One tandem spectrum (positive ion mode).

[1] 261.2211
261.2215 (1000) = C18H29O+ (precursor)
121.0650 (301) = C8H9O+
93.0700 (263) = C7H9+
121.1014 (262) = C9H13+
243.2106 (255) = C18H27+ loss of H2O
119.0859 (135) = C9H11+
133.1016 (127) = C10H13+
135.0807 (114) = C9H11O+
95.0492 (114) = C6H7O+
135.1169 (101) = C10H15+
105.0701 (99) = C8H9+
79.0545 (93) = C6H7+
175.0270 (92)
131.0857 (90) = C10H11+
Annotation: Ion formula C18H29O+; adduct and structure open. Elutes at 6.8 min.

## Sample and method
Organism or sample type: Mus musculus
Mass spectrometer: Q Exactive
Sample metadata: treatment: control (no sleep deprivation); extract: methanol-water (4:1); material: serum; method: C18 reverse phase, positive mode, Q Exactive; strain: C57BL/6N; health: healthy
Study: ONR Primary - plasma
MassIVE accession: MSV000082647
